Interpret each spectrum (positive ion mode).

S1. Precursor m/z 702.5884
184.0738 121 C9H12O4+•
256.2641 101 C16H34NO+
266.2842 43 C18H36N+
284.2952 207 C18H38NO+
302.3045 82 C18H40NO2+
522.5242 999 C34H68NO2+ (C6H12O6 lost)
540.5357 256
Assignment: [M+H]+ of C40H79NO8. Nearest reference: HexCer 34:0;O2; the fit is partial.

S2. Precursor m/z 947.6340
273.1859 826 C18H25O2+
285.9779 868
292.8338 822
438.3401 999
735.6673 850
850.2762 930
902.5344 975
Assignment: Ion formula C49H92N2O13P+; adduct and structure open. This ion alone may not settle the call. Estimated probability 0.95.

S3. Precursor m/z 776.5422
86.0964 31
95.0856 30
146.9820 137
184.0730 172 C5H15NO4P+
571.5512 33
591.4396 42 C32H64O7P+ (C9H15NO3 lost)
591.5345 999 C38H71O4+ (C3H8NO6P lost)
592.5291 35
593.5303 134
717.5208 52
Assignment: Ion C41H79NO10P+, likely [M+H]+ of C41H78NO10P; structure open. Estimated probability 0.96.

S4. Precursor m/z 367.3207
52.9403 45
67.0544 60 C5H7+
69.0699 76 C5H9+
83.0858 91 C6H11+
85.1012 58 C6H13+
95.0854 94 C7H11+
111.1167 70 C8H15+
308.8969 53
367.3206 999 C23H43O3+ precursor
Assignment: Ion formula C23H43O3+; adduct and structure open. Estimated probability 0.96.

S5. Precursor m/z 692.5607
184.0735 999 C5H15NO4P+
Assignment: [M+H]+ of PC O-30:0, C38H78NO7P. Estimated probability 0.99.

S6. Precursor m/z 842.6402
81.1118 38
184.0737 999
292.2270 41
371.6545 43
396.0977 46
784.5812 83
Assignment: Not annotated.

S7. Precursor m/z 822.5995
184.0734 999 C5H15NO4P+
Assignment: Ion formula probably C47H85NO8P+.

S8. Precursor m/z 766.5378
67.0545 39
69.0701 45 C5H9+
81.0700 67 C6H9+
83.0856 31
91.0543 48 C7H7+
93.0701 36
95.0857 78 C7H11+
105.0699 38
107.0856 35
109.1015 45 C8H13+
119.0856 66 C9H11+
121.1013 45 C9H13+
133.1013 53 C10H13+
135.1168 41 C10H15+
184.0735 543 C5H15NO4P+
203.1797 91 C15H23+
265.2525 58 C18H33O+
269.2265 40 C20H29+
330.2797 35
339.2893 609 C21H39O3+
625.5195 999 C41H69O4+ (C2H8NO4P lost)
626.5234 61
Assignment: Ion formula C43H77NO8P+; adduct and structure open. Likely class: Glycerophospholipids. Estimated probability 1.00.

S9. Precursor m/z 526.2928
89.0598 35
93.0701 56 C7H9+
385.2740 999 C25H37O3+ (C2H8NO4P lost)
Assignment: Fragments are those of a lysophosphatidylethanolamine. Mass fits LPE 22:6, C27H44NO7P, as [M+H]+.

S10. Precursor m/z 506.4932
238.2529 91 C16H32N+
250.2529 999 C17H32N+
264.2683 124 C18H34N+
268.2635 139 C17H34NO+
506.4935 74 C33H64NO2+ precursor
Assignment: Ion C33H64NO2+, likely [M+H-H2O]+ of C33H65NO3; structure open. Estimated probability 0.99.

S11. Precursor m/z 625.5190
50.9137 147
67.0545 227 C5H7+
69.0703 210 C5H9+
81.0697 212 C6H9+
83.0302 186
95.0858 256 C7H11+
158.8690 206
324.2446 204 C23H32O+•
339.2889 999 C21H39O3+
625.5168 770 C39H70NaO4+ precursor
Assignment: Ion formula C39H70NaO4+; adduct and structure open. This ion alone may not settle the call. Estimated probability 0.95.

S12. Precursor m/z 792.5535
184.0734 999 C5H15NO4P+
Assignment: Ion formula probably C45H79NO8P+.

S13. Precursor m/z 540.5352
67.9772 14
110.8598 17
196.8044 17
221.2368 20
256.2634 200 C16H34NO+
279.8398 19
283.2630 33 C18H35O2+
284.2951 105 C18H38NO+
311.2947 205 C20H39O2+
540.5354 999 C34H70NO3+ precursor
Assignment: Ion formula C34H70NO3+; adduct and structure open. Estimated probability 0.99.

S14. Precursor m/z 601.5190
57.0700 80 C4H9+
67.0545 170 C5H7+
69.0700 119 C5H9+
81.0699 365 C6H9+
83.0858 107 C6H11+
89.0598 123
93.0701 69 C7H9+
95.0857 278 C7H11+
97.1015 77 C7H13+
109.1015 128 C8H13+
133.0861 110
267.8147 73
493.8161 72
591.5701 79
601.5183 999 C37H70NaO4+ precursor
Assignment: Ion formula C37H70NaO4+; adduct and structure open. This ion alone may not settle the call. Estimated probability 0.91.

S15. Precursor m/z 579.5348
57.0703 237 C4H9+
67.0546 38 C5H7+
69.0701 65 C5H9+
71.0858 225 C5H11+
77.0869 17
81.0699 137 C6H9+
82.9944 16
83.0856 108 C6H11+
85.1014 159 C6H13+
95.0857 211 C7H11+
97.1013 117 C7H13+
97.1199 18
109.1012 131 C8H13+
111.1168 75 C8H15+
123.1170 107 C9H15+
137.1330 27 C10H17+
143.0474 19
166.1119 19
239.2373 111 C16H31O+
267.2692 40 C18H35O+
337.2100 18
371.2270 21
373.6983 22
382.7478 19
540.4803 24
579.5351 999 C37H71O4+ precursor
Assignment: Ion formula C37H71O4+; adduct and structure open. Estimated probability 1.00.

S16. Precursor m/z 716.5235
184.0734 999 C5H15NO4P+
575.5035 150 C37H67O4+ (C2H8NO4P lost)
Assignment: Ion formula C39H75NO8P+; adduct and structure open. Estimated probability 0.99.

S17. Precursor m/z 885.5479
214.1351 50
283.0186 999 C6H13NaO9P+
341.3031 54
480.2635 55
603.5356 76 C39H71O4+
625.5189 79
794.3090 61
885.5446 68 C45H83NaO13P+ precursor
Assignment: Ion C45H83NaO13P+, likely [M+Na]+ of C45H83O13P; structure open. Estimated probability 0.93.

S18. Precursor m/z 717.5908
184.0735 999 C5H15NO4P+
575.5047 42
576.5072 490
Assignment: Lipid: SM 35:1;O2 (C40H81N2O6P, [M+H]+).

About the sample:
Species: Homo sapiens
Acquired on: Thermo Q Exactive Orbitrap
Extract: butanol-methanol (1:1)
Method: positive polarity, reversed-phase C18
Material: LNCaP AI cells
Strain: LNCaP AI
Run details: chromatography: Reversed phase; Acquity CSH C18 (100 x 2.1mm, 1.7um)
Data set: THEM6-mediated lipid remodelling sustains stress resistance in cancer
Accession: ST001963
